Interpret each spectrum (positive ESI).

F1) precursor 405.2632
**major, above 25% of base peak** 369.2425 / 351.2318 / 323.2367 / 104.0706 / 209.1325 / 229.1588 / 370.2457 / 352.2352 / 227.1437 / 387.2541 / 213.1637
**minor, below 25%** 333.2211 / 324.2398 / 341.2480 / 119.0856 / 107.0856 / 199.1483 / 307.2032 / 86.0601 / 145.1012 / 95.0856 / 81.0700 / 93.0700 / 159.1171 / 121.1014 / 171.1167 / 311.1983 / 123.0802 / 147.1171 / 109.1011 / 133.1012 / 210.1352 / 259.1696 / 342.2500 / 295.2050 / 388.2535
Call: Ion C24H37O5+, likely [M+H]+ of C24H36O5; structure open. Class: Steroids and steroid derivatives. Retention time: 3.8 min.
Possible structures for C24H36O5 [M+H]+ (probability): 0.10 7beta-hydroxy-3,12-dioxo-5beta-cholan-24-oate, CC(CCC(=O)O)C1CCC2C3C(O)CC4CC(=O)CCC4(C)C3CC(=O)C12C; 0.90 other
Peak formulas, by exact mass: 387.2541 C24H35O4+ (H2O lost); 369.2425 C24H33O3+ (2 H2O lost); 351.2318 C24H31O2+ (3 H2O lost); 341.2480 C23H33O2+ (CH2O2 + H2O lost); 333.2211 C24H29O+ (H8O4 lost); 323.2367 C23H31O+ (CH6O4 lost); 295.2050 C21H27O+ (C3H10O4 lost); 259.1696 C17H23O2+ (C7H14O3 lost); 229.1588 C16H21O+ (C8H16O4 lost); 227.1437 C16H19O+ (C8H18O4 lost); 213.1637 C16H21+ (C8H16O5 lost); 209.1325 C16H17+ (C8H20O5 lost); 199.1483 C15H19+; 171.1167 C13H15+; 159.1171 C12H15+; 147.1171 C11H15+; 145.1012 C11H13+; 133.1012 C10H13+; 123.0802 C8H11O+; 119.0856 C9H11+; 109.1011 C8H13+; 107.0856 C8H11+; 95.0856 C7H11+; 93.0700 C7H9+; 81.0700 C6H9+

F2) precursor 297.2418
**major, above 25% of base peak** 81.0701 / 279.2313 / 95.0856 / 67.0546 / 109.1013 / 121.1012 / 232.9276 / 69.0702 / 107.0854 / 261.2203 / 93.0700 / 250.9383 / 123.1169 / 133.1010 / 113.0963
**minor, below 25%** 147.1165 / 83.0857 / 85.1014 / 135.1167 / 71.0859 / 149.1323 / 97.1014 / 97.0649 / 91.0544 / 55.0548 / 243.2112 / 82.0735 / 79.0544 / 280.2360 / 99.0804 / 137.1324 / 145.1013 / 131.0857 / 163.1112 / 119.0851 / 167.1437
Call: The ion is C18H33O3+. Retention time: 4.0 min.
Peak formulas, by exact mass: 279.2313 C18H31O2+ (H2O lost); 261.2203 C18H29O+ (2 H2O lost); 243.2112 C18H27+ (3 H2O lost); 167.1437 C11H19O+ (C7H14O2 lost); 163.1112 C11H15O+ (C7H18O2 lost); 149.1323 C11H17+ (C7H16O3 lost); 147.1165 C11H15+ (C7H18O3 lost); 145.1013 C11H13+ (C7H20O3 lost); 137.1324 C10H17+ (C8H16O3 lost); 135.1167 C10H15+ (C8H18O3 lost); 133.1010 C10H13+ (C8H20O3 lost); 131.0857 C10H11+ (C8H22O3 lost); 123.1169 C9H15+ (C9H18O3 lost); 119.0851 C9H11+ (C9H22O3 lost); 113.0963 C7H13O+ (C11H20O2 lost); 109.1013 C8H13+ (C10H20O3 lost); 107.0854 C8H11+ (C10H22O3 lost); 99.0804 C6H11O+ (C12H22O2 lost); 97.1014 C7H13+; 97.0649 C6H9O+; 95.0856 C7H11+; 93.0700 C7H9+; 91.0544 C7H7+; 85.1014 C6H13+; 83.0857 C6H11+; 81.0701 C6H9+; 79.0544 C6H7+; 71.0859 C5H11+; 69.0702 C5H9+; 67.0546 C5H7+; 55.0548 C4H7+

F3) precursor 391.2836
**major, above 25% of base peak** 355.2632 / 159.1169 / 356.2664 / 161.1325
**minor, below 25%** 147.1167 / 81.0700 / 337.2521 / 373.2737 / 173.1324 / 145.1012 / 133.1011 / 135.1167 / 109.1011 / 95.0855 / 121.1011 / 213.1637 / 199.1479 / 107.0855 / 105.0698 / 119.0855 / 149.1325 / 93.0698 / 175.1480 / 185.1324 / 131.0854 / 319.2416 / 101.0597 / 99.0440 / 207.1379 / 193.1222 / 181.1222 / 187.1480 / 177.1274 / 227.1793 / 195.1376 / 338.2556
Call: cholic acid, CC(CCC(=O)O)C1CCC2C3C(O)CC4CC(O)CCC4(C)C3CC(O)C12C or a close isomer (C24H40O5, [M+H-H2O]+). Class: Steroids and steroid derivatives. Retention time: 3.9 min.
Possible structures (probability): 0.16 3alpha,12alpha-Dihydroxy-5beta-chol-8-en-24-oic Acid, CC(CCC(=O)O)C1CCC2C3=C(CC(O)C21C)C1(C)CCC(O)CC1CC3 as [M+H]+; 0.10 cholic acid, CC(CCC(=O)O)C1CCC2C3C(O)CC4CC(O)CCC4(C)C3CC(O)C12C as [M+H-H2O]+; 0.03 avicholic acid, CC(CCC(=O)O)C1C(O)CC2C3C(O)CC4CC(O)CCC4(C)C3CCC21C as [M+H-H2O]+; 0.71 other
Peak formulas, by exact mass: 373.2737 C24H37O3+ (H2O lost); 355.2632 C24H35O2+ (2 H2O lost); 337.2521 C24H33O+ (3 H2O lost); 319.2416 C24H31+ (H8O4 lost); 227.1793 C17H23+ (C7H16O4 lost); 213.1637 C16H21+ (C8H18O4 lost); 207.1379 C13H19O2+ (C11H20O2 lost); 199.1479 C15H19+ (C9H20O4 lost); 195.1376 C12H19O2+ (C12H20O2 lost); 193.1222 C12H17O2+ (C12H22O2 lost); 187.1480 C14H19+; 185.1324 C14H17+; 181.1222 C11H17O2+; 177.1274 C12H17O+; 175.1480 C13H19+; 173.1324 C13H17+; 161.1325 C12H17+; 159.1169 C12H15+; 149.1325 C11H17+; 147.1167 C11H15+; 145.1012 C11H13+; 135.1167 C10H15+; 133.1011 C10H13+; 131.0854 C10H11+; 119.0855 C9H11+; 109.1011 C8H13+; 107.0855 C8H11+; 105.0698 C8H9+; 101.0597 C5H9O2+; 99.0440 C5H7O2+; 95.0855 C7H11+; 93.0698 C7H9+; 81.0700 C6H9+

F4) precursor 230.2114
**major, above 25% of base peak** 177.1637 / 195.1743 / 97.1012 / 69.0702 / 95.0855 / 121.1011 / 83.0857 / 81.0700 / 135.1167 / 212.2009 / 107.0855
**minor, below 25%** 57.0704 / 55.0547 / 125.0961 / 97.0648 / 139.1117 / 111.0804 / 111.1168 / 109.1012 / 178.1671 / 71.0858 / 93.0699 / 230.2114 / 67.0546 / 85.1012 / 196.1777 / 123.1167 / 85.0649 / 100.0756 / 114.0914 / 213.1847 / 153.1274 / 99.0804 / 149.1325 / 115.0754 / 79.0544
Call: The ion is C13H28NO2+. Class: Fatty Acyls. Retention time: 3.8 min.
Peak formulas, by exact mass: 230.2114 C13H28NO2+ (precursor); 213.1847 C13H25O2+ (NH3 lost); 212.2009 C13H26NO+ (H2O lost); 195.1743 C13H23O+ (H2O + NH3 lost); 177.1637 C13H21+ (2 H2O + NH3 lost); 153.1274 C10H17O+ (C3H11NO lost); 149.1325 C11H17+ (C2H11NO2 lost); 135.1167 C10H15+ (C3H13NO2 lost); 125.0961 C8H13O+ (C5H15NO lost); 123.1167 C9H15+ (C4H13NO2 lost); 115.0754 C6H11O2+ (C7H17N lost); 114.0914 C6H12NO+ (C7H16O lost); 111.1168 C8H15+ (C5H13NO2 lost); 111.0804 C7H11O+ (C6H17NO lost); 109.1012 C8H13+ (C5H15NO2 lost); 107.0855 C8H11+ (C5H17NO2 lost); 100.0756 C5H10NO+ (C8H18O lost); 99.0804 C6H11O+ (C7H17NO lost); 97.1012 C7H13+ (C6H15NO2 lost); 97.0648 C6H9O+ (C7H19NO lost); 95.0855 C7H11+ (C6H17NO2 lost); 93.0699 C7H9+ (C6H19NO2 lost); 85.1012 C6H13+ (C7H15NO2 lost); 85.0649 C5H9O+ (C8H19NO lost); 83.0857 C6H11+ (C7H17NO2 lost); 81.0700 C6H9+ (C7H19NO2 lost); 79.0544 C6H7+ (C7H21NO2 lost); 71.0858 C5H11+ (C8H17NO2 lost); 69.0702 C5H9+ (C8H19NO2 lost); 67.0546 C5H7+ (C8H21NO2 lost); 57.0704 C4H9+ (C9H19NO2 lost); 55.0547 C4H7+ (C9H21NO2 lost)

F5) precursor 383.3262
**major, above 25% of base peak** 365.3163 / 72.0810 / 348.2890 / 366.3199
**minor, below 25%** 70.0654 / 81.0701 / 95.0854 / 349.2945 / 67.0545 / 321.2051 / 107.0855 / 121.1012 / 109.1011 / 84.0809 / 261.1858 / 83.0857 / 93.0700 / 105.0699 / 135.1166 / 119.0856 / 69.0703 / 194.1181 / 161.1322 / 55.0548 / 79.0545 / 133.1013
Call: Ion C22H43N2O3+, likely [M+H]+ of C22H42N2O3; structure open. Retention time: 4.0 min.
Peak formulas, by exact mass: 365.3163 C22H41N2O2+ (H2O lost); 348.2890 C22H38NO2+ (H2O + NH3 lost); 194.1181 C11H16NO2+ (C11H27NO lost); 161.1322 C12H17+; 135.1166 C10H15+; 133.1013 C10H13+; 119.0856 C9H11+; 109.1011 C8H13+; 107.0855 C8H11+; 105.0699 C8H9+; 95.0854 C7H11+; 93.0700 C7H9+; 84.0809 C5H10N+; 83.0857 C6H11+; 81.0701 C6H9+; 79.0545 C6H7+; 72.0810 C4H10N+; 70.0654 C4H8N+; 69.0703 C5H9+; 67.0545 C5H7+; 55.0548 C4H7+

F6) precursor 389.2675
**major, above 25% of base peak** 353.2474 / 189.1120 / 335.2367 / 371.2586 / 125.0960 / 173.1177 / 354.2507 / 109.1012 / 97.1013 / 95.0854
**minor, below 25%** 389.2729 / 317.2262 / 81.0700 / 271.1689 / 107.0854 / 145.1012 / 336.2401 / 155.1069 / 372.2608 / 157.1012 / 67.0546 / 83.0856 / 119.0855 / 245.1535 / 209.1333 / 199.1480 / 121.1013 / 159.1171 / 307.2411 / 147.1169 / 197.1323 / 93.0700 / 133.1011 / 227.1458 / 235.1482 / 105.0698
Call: The ion is C24H37O4+. Class: Steroids and steroid derivatives. Retention time: 4.0 min.
Peak formulas, by exact mass: 389.2729 C24H37O4+ (precursor); 371.2586 C24H35O3+ (H2O lost); 353.2474 C24H33O2+ (2 H2O lost); 335.2367 C24H31O+ (3 H2O lost); 317.2262 C24H29+ (H8O4 lost); 307.2411 C23H31+ (CH6O4 lost); 271.1689 C18H23O2+ (C6H14O2 lost); 245.1535 C16H21O2+ (C8H16O2 lost); 209.1333 C16H17+ (C8H20O4 lost); 199.1480 C15H19+ (C9H18O4 lost); 197.1323 C15H17+ (C9H20O4 lost); 189.1120 C9H17O4+; 173.1177 C9H17O3+; 159.1171 C12H15+; 157.1012 C12H13+; 155.1069 C9H15O2+; 147.1169 C11H15+; 145.1012 C11H13+; 133.1011 C10H13+; 125.0960 C8H13O+; 119.0855 C9H11+; 109.1012 C8H13+; 107.0854 C8H11+; 105.0698 C8H9+; 97.1013 C7H13+; 95.0854 C7H11+; 93.0700 C7H9+; 83.0856 C6H11+; 81.0700 C6H9+; 67.0546 C5H7+

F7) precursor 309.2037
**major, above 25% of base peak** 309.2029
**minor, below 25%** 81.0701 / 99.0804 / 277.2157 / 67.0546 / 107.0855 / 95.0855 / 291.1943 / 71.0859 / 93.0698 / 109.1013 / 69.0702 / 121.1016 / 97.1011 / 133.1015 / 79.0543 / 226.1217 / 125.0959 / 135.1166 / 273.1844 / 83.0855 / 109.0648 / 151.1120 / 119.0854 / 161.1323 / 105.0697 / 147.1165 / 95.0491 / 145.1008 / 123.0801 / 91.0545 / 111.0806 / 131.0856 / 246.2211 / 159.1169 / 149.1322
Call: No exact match. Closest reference: FA 18:3;O ([M+H]+ 295.2268), shifted by +13.9793 (+O -H2). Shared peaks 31, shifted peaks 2. Ion C18H29O4+, neutral C18H28O4. Most simply CH2 oxidized to a carbonyl, position undetermined. Treat the relationship as a lead only. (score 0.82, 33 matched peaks). Retention time: 4.1 min.
Peak formulas, by exact mass: 309.2029 C18H29O4+ (precursor); 291.1943 C18H27O3+ (H2O lost); 161.1323 C12H17+ (C6H12O4 lost); 159.1169 C12H15+ (C6H14O4 lost); 151.1120 C10H15O+ (C8H14O3 lost); 149.1322 C11H17+ (C7H12O4 lost); 147.1165 C11H15+ (C7H14O4 lost); 145.1008 C11H13+ (C7H16O4 lost); 135.1166 C10H15+ (C8H14O4 lost); 133.1015 C10H13+ (C8H16O4 lost); 131.0856 C10H11+ (C8H18O4 lost); 125.0959 C8H13O+ (C10H16O3 lost); 123.0801 C8H11O+ (C10H18O3 lost); 119.0854 C9H11+ (C9H18O4 lost); 111.0806 C7H11O+ (C11H18O3 lost); 109.1013 C8H13+; 109.0648 C7H9O+; 107.0855 C8H11+; 105.0697 C8H9+; 99.0804 C6H11O+; 97.1011 C7H13+; 95.0855 C7H11+; 95.0491 C6H7O+; 93.0698 C7H9+; 91.0545 C7H7+; 83.0855 C6H11+; 81.0701 C6H9+; 79.0543 C6H7+; 71.0859 C5H11+; 69.0702 C5H9+; 67.0546 C5H7+

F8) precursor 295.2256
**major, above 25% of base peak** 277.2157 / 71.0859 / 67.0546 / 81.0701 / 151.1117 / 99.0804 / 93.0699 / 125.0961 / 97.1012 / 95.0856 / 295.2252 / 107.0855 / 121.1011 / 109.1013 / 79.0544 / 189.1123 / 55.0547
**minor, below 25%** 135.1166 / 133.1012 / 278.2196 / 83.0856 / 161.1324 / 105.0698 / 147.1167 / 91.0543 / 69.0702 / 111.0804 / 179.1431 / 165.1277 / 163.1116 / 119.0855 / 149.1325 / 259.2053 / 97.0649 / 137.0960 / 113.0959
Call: The ion is C18H31O3+. Retention time: 3.8 min.
Peak formulas, by exact mass: 295.2252 C18H31O3+ (precursor); 277.2157 C18H29O2+ (H2O lost); 259.2053 C18H27O+ (2 H2O lost); 179.1431 C12H19O+ (C6H12O2 lost); 165.1277 C11H17O+ (C7H14O2 lost); 163.1116 C11H15O+ (C7H16O2 lost); 161.1324 C12H17+ (C6H14O3 lost); 151.1117 C10H15O+ (C8H16O2 lost); 149.1325 C11H17+ (C7H14O3 lost); 147.1167 C11H15+ (C7H16O3 lost); 137.0960 C9H13O+ (C9H18O2 lost); 135.1166 C10H15+ (C8H16O3 lost); 133.1012 C10H13+ (C8H18O3 lost); 125.0961 C8H13O+ (C10H18O2 lost); 119.0855 C9H11+ (C9H20O3 lost); 113.0959 C7H13O+ (C11H18O2 lost); 111.0804 C7H11O+ (C11H20O2 lost); 109.1013 C8H13+ (C10H18O3 lost); 107.0855 C8H11+ (C10H20O3 lost); 105.0698 C8H9+ (C10H22O3 lost); 99.0804 C6H11O+ (C12H20O2 lost); 97.1012 C7H13+ (C11H18O3 lost); 97.0649 C6H9O+ (C12H22O2 lost); 95.0856 C7H11+; 93.0699 C7H9+; 91.0543 C7H7+; 83.0856 C6H11+; 81.0701 C6H9+; 79.0544 C6H7+; 71.0859 C5H11+; 69.0702 C5H9+; 67.0546 C5H7+; 55.0547 C4H7+

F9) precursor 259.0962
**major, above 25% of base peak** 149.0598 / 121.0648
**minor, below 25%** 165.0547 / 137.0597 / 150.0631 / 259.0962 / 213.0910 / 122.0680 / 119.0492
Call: [M+H]+ of C15H14O4: O-Desmethylangolensin, CC(C(=O)c1ccc(O)cc1O)c1ccc(O)cc1. Class: Stilbenes. Retention time: 3.8 min.
Possible structures for C15H14O4 [M+H]+ (probability): 0.97 O-Desmethylangolensin, CC(C(=O)c1ccc(O)cc1O)c1ccc(O)cc1; 0.03 other
Peak formulas, by exact mass: 259.0962 C15H15O4+ (precursor); 213.0910 C14H13O2+ (CH2O2 lost); 165.0547 C9H9O3+ (C6H6O lost); 149.0598 C9H9O2+ (C6H6O2 lost); 137.0597 C8H9O2+ (C7H6O2 lost); 121.0648 C8H9O+ (C7H6O3 lost); 119.0492 C8H7O+ (C7H8O3 lost)

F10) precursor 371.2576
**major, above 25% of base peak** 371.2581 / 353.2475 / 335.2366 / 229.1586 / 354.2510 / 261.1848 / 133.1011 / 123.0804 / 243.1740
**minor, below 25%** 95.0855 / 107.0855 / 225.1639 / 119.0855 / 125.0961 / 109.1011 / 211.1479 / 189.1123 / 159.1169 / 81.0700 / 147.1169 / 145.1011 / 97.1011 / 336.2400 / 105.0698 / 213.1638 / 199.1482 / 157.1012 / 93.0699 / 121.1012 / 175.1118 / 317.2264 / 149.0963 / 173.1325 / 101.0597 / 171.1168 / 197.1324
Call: The ion is C24H35O3+. Class: Steroids and steroid derivatives. Retention time: 4.0 min.
Peak formulas, by exact mass: 371.2581 C24H35O3+ (precursor); 353.2475 C24H33O2+ (H2O lost); 335.2366 C24H31O+ (2 H2O lost); 317.2264 C24H29+ (3 H2O lost); 261.1848 C17H25O2+ (C7H10O lost); 243.1740 C17H23O+ (C7H12O2 lost); 229.1586 C16H21O+ (C8H14O2 lost); 225.1639 C17H21+ (C7H14O3 lost); 213.1638 C16H21+ (C8H14O3 lost); 211.1479 C16H19+ (C8H16O3 lost); 199.1482 C15H19+ (C9H16O3 lost); 197.1324 C15H17+ (C9H18O3 lost); 175.1118 C12H15O+ (C12H20O2 lost); 173.1325 C13H17+ (C11H18O3 lost); 171.1168 C13H15+; 159.1169 C12H15+; 157.1012 C12H13+; 149.0963 C10H13O+; 147.1169 C11H15+; 145.1011 C11H13+; 133.1011 C10H13+; 125.0961 C8H13O+; 123.0804 C8H11O+; 119.0855 C9H11+; 109.1011 C8H13+; 107.0855 C8H11+; 105.0698 C8H9+; 101.0597 C5H9O2+; 97.1011 C7H13+; 95.0855 C7H11+; 93.0699 C7H9+; 81.0700 C6H9+

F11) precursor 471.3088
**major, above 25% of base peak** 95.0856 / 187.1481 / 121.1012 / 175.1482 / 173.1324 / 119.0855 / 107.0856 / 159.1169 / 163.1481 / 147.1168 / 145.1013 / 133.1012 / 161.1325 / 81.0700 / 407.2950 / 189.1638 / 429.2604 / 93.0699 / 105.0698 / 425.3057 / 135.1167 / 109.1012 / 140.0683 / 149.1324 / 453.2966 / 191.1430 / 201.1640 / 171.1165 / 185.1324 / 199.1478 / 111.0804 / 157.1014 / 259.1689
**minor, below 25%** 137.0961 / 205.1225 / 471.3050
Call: Ion C29H43O5+, likely [M+H]+ of C29H42O5; structure open. Retention time: 4.0 min.
Peak formulas, by exact mass: 471.3050 C29H43O5+ (precursor); 425.3057 C28H41O3+ (CH2O2 lost); 407.2950 C28H39O2+ (CH2O2 + H2O lost); 259.1689 C17H23O2+; 205.1225 C13H17O2+; 201.1640 C15H21+; 199.1478 C15H19+; 191.1430 C13H19O+; 189.1638 C14H21+; 187.1481 C14H19+; 185.1324 C14H17+; 175.1482 C13H19+; 173.1324 C13H17+; 171.1165 C13H15+; 163.1481 C12H19+; 161.1325 C12H17+; 159.1169 C12H15+; 157.1014 C12H13+; 149.1324 C11H17+; 147.1168 C11H15+; 145.1013 C11H13+; 137.0961 C9H13O+; 135.1167 C10H15+; 133.1012 C10H13+; 119.0855 C9H11+; 111.0804 C7H11O+; 109.1012 C8H13+; 107.0856 C8H11+; 105.0698 C8H9+; 95.0856 C7H11+; 93.0699 C7H9+; 81.0700 C6H9+

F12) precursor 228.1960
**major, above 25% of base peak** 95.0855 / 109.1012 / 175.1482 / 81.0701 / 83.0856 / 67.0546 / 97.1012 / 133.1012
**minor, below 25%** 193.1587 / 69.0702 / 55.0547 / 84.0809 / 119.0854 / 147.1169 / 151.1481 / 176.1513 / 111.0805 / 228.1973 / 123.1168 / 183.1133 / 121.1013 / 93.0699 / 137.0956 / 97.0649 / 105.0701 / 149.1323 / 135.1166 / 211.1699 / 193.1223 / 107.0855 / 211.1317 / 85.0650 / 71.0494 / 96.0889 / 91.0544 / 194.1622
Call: The ion is C13H26NO2+. Class: Fatty Acyls. Retention time: 4.1 min.
Peak formulas, by exact mass: 228.1973 C13H26NO2+ (precursor); 211.1699 C13H23O2+ (NH3 lost); 193.1587 C13H21O+ (H2O + NH3 lost); 175.1482 C13H19+ (2 H2O + NH3 lost); 151.1481 C11H19+ (C2H7NO2 lost); 149.1323 C11H17+ (C2H9NO2 lost); 147.1169 C11H15+ (C2H11NO2 lost); 135.1166 C10H15+ (C3H11NO2 lost); 133.1012 C10H13+ (C3H13NO2 lost); 123.1168 C9H15+ (C4H11NO2 lost); 119.0854 C9H11+ (C4H15NO2 lost); 111.0805 C7H11O+ (C6H15NO lost); 109.1012 C8H13+ (C5H13NO2 lost); 107.0855 C8H11+ (C5H15NO2 lost); 105.0701 C8H9+ (C5H17NO2 lost); 97.1012 C7H13+ (C6H13NO2 lost); 97.0649 C6H9O+ (C7H17NO lost); 95.0855 C7H11+ (C6H15NO2 lost); 93.0699 C7H9+ (C6H17NO2 lost); 91.0544 C7H7+ (C6H19NO2 lost); 85.0650 C5H9O+ (C8H17NO lost); 84.0809 C5H10N+ (C8H16O2 lost); 83.0856 C6H11+ (C7H15NO2 lost); 81.0701 C6H9+ (C7H17NO2 lost); 71.0494 C4H7O+ (C9H19NO lost); 69.0702 C5H9+ (C8H17NO2 lost); 67.0546 C5H7+ (C8H19NO2 lost); 55.0547 C4H7+ (C9H19NO2 lost)

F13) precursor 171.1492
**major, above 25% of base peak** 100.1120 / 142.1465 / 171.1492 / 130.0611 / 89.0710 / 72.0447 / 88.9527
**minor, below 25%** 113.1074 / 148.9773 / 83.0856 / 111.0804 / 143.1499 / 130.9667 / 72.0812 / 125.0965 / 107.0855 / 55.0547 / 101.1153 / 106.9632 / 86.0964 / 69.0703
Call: Ion C9H19N2O+, likely [M+H]+ of C9H18N2O; structure open. Retention time: 4.2 min.
Peak formulas, by exact mass: 171.1492 C9H19N2O+ (precursor); 125.0965 C8H13O+ (CH6N2 lost); 113.1074 C6H13N2+ (C3H6O lost); 111.0804 C7H11O+ (C2H8N2 lost); 107.0855 C8H11+ (CH8N2O lost); 100.1120 C6H14N+ (C3H5NO lost); 89.0710 C3H9N2O+ (C6H10 lost); 86.0964 C5H12N+ (C4H7NO lost); 83.0856 C6H11+ (C3H8N2O lost); 72.0812 C4H10N+ (C5H9NO lost); 72.0447 C3H6NO+ (C6H13N lost); 69.0703 C5H9+ (C4H10N2O lost); 55.0547 C4H7+ (C5H12N2O lost)

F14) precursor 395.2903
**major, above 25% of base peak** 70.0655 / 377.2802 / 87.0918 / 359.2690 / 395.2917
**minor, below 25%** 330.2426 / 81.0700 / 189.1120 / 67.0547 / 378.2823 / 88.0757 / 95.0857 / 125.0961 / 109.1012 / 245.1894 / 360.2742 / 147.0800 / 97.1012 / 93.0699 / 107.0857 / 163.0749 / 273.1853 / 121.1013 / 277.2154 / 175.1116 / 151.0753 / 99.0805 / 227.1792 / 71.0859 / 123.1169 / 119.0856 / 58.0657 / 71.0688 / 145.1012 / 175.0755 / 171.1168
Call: Ion C22H39N2O4+, likely [M+H]+ of C22H38N2O4; structure open. Retention time: 3.9 min.
Peak formulas, by exact mass: 395.2917 C22H39N2O4+ (precursor); 377.2802 C22H37N2O3+ (H2O lost); 359.2690 C22H35N2O2+ (2 H2O lost); 330.2426 C21H32NO2+ (CH7NO2 lost); 277.2154 C18H29O2+ (C4H10N2O2 lost); 245.1894 C17H25O+ (C5H14N2O3 lost); 189.1120 C9H17O4+; 175.1116 C12H15O+; 175.0755 C11H11O2+; 171.1168 C13H15+; 163.0749 C10H11O2+; 151.0753 C9H11O2+; 147.0800 C10H11O+; 145.1012 C11H13+; 125.0961 C8H13O+; 123.1169 C9H15+; 119.0856 C9H11+; 109.1012 C8H13+; 107.0857 C8H11+; 99.0805 C6H11O+; 97.1012 C7H13+; 95.0857 C7H11+; 93.0699 C7H9+; 88.0757 C4H10NO+; 87.0918 C4H11N2+; 81.0700 C6H9+; 71.0859 C5H11+; 70.0655 C4H8N+; 67.0547 C5H7+; 58.0657 C3H8N+

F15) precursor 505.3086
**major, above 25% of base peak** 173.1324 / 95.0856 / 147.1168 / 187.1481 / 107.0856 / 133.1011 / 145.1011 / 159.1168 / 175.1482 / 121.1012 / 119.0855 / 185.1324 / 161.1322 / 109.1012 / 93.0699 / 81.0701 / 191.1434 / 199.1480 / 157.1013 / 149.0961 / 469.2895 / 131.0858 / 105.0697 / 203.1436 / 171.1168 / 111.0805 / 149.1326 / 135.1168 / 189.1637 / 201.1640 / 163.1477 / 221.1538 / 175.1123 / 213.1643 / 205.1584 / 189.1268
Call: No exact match. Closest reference: Asiatic Acid, CC1CCC2(C(=O)O)CCC3(C)C(=CCC4C5(C)CC(O)C(O)C(C)(CO)C5CCC43C)C2C1C ([M+H-H2O]+ 471.3469), shifted by +33.9610 (+Cl -H). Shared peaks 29, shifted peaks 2. That gives C30H46ClO4+. Treat the relationship as a lead only. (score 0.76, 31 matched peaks). Retention time: 3.9 min.
Peak formulas, by exact mass: 469.2895 C30H42ClO2+ (2 H2O lost); 213.1643 C16H21+; 205.1584 C14H21O+; 201.1640 C15H21+; 199.1480 C15H19+; 191.1434 C13H19O+; 189.1637 C14H21+; 187.1481 C14H19+; 175.1482 C13H19+; 173.1324 C13H17+; 171.1168 C13H15+; 163.1477 C12H19+; 161.1322 C12H17+; 159.1168 C12H15+; 157.1013 C12H13+; 149.1326 C11H17+; 147.1168 C11H15+; 145.1011 C11H13+; 135.1168 C10H15+; 133.1011 C10H13+; 131.0858 C10H11+; 119.0855 C9H11+; 109.1012 C8H13+; 107.0856 C8H11+; 105.0697 C8H9+; 95.0856 C7H11+; 93.0699 C7H9+; 81.0701 C6H9+

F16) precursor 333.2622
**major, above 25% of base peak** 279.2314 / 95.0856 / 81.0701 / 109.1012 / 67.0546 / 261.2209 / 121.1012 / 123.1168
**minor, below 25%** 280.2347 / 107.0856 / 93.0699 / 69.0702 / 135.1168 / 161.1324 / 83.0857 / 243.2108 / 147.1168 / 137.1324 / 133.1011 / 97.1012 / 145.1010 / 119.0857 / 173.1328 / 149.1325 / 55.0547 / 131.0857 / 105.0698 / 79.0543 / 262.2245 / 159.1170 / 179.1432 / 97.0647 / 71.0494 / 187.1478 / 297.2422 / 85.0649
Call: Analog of 13,14-dihydro Prostaglandin F1-alpha (CCCCCC(O)CCC1C(O)CC(O)C1CCCCCCC(=O)O); mass difference -26.0157, -C2H2. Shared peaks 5, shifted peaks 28. Likely C18H36O5, observed as [M+H]+. Most simply C2H2 fewer, position undetermined. The link is tentative. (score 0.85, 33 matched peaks). Retention time: 3.8 min.
Peak formulas, by exact mass: 297.2422 C18H33O3+ (2 H2O lost); 279.2314 C18H31O2+ (3 H2O lost); 261.2209 C18H29O+ (H8O4 lost); 243.2108 C18H27+ (H10O5 lost); 173.1328 C13H17+ (C5H20O5 lost); 161.1324 C12H17+ (C6H20O5 lost); 159.1170 C12H15+ (C6H22O5 lost); 149.1325 C11H17+ (C7H20O5 lost); 147.1168 C11H15+ (C7H22O5 lost); 145.1010 C11H13+ (C7H24O5 lost); 137.1324 C10H17+ (C8H20O5 lost); 135.1168 C10H15+ (C8H22O5 lost); 133.1011 C10H13+; 131.0857 C10H11+; 123.1168 C9H15+; 119.0857 C9H11+; 109.1012 C8H13+; 107.0856 C8H11+; 105.0698 C8H9+; 97.1012 C7H13+; 95.0856 C7H11+; 93.0699 C7H9+; 83.0857 C6H11+; 81.0701 C6H9+; 79.0543 C6H7+; 69.0702 C5H9+; 67.0546 C5H7+; 55.0547 C4H7+

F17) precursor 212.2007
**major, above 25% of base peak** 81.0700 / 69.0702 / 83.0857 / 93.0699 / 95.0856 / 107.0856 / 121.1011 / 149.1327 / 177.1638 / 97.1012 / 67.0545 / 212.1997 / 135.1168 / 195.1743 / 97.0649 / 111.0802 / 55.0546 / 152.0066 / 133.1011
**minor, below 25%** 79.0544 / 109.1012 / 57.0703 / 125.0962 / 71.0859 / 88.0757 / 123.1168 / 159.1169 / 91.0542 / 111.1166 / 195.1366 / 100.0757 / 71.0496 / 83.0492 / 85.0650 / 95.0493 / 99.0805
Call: The ion is C13H26NO+. Retention time: 3.8 min.
Peak formulas, by exact mass: 212.1997 C13H26NO+ (precursor); 195.1743 C13H23O+ (NH3 lost); 177.1638 C13H21+ (H2O + NH3 lost); 149.1327 C11H17+ (C2H9NO lost); 135.1168 C10H15+ (C3H11NO lost); 125.0962 C8H13O+ (C5H13N lost); 123.1168 C9H15+ (C4H11NO lost); 111.1166 C8H15+ (C5H11NO lost); 111.0802 C7H11O+ (C6H15N lost); 109.1012 C8H13+ (C5H13NO lost); 107.0856 C8H11+ (C5H15NO lost); 100.0757 C5H10NO+ (C8H16 lost); 99.0805 C6H11O+ (C7H15N lost); 97.1012 C7H13+ (C6H13NO lost); 97.0649 C6H9O+ (C7H17N lost); 95.0856 C7H11+ (C6H15NO lost); 95.0493 C6H7O+ (C7H19N lost); 93.0699 C7H9+ (C6H17NO lost); 91.0542 C7H7+ (C6H19NO lost); 88.0757 C4H10NO+ (C9H16 lost); 85.0650 C5H9O+ (C8H17N lost); 83.0857 C6H11+ (C7H15NO lost); 83.0492 C5H7O+ (C8H19N lost); 81.0700 C6H9+ (C7H17NO lost); 79.0544 C6H7+ (C7H19NO lost); 71.0859 C5H11+ (C8H15NO lost); 71.0496 C4H7O+ (C9H19N lost); 69.0702 C5H9+ (C8H17NO lost); 67.0545 C5H7+ (C8H19NO lost); 57.0703 C4H9+ (C9H17NO lost); 55.0546 C4H7+ (C9H19NO lost)

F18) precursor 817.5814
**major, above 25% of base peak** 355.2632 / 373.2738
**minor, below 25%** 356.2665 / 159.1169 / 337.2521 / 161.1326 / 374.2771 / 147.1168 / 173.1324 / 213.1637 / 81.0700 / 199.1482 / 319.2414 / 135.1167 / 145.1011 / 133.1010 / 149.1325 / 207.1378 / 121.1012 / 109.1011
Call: The ion is C48H81O10+. Class: Steroids and steroid derivatives. Retention time: 3.9 min.
Possible structures for C24H40O5 [2M+H]+ (probability): 0.30 Muricholic acid, CC(CCC(=O)O)C1CCC2C3C(O)C(O)C4CC(O)CCC4(C)C3CCC12C; 0.70 other
Peak formulas, by exact mass: 373.2738 C24H37O3+; 355.2632 C24H35O2+; 337.2521 C24H33O+; 319.2414 C24H31+; 213.1637 C16H21+; 207.1378 C13H19O2+; 199.1482 C15H19+; 173.1324 C13H17+; 161.1326 C12H17+; 159.1169 C12H15+; 149.1325 C11H17+; 147.1168 C11H15+; 145.1011 C11H13+; 135.1167 C10H15+; 133.1010 C10H13+; 109.1011 C8H13+; 81.0700 C6H9+

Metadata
Species: Mus musculus
Instrument: Q Exactive
Study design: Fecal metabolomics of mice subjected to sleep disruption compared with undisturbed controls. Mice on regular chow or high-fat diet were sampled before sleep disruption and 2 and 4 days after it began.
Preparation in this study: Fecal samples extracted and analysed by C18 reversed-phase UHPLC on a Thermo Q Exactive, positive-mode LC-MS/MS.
Medium: regular chow diet
Strain: C57BL/6N
Treatment: sleep disruption
Time: before sleep disruption
Latitude and longitude as deposited: 42.06 N, 87.67 W
Method: C18 RP UHPLC, Q Exactive, positive mode
Material: feces
Data set: ONR MouseStudy
Tags: Sleep Disruption
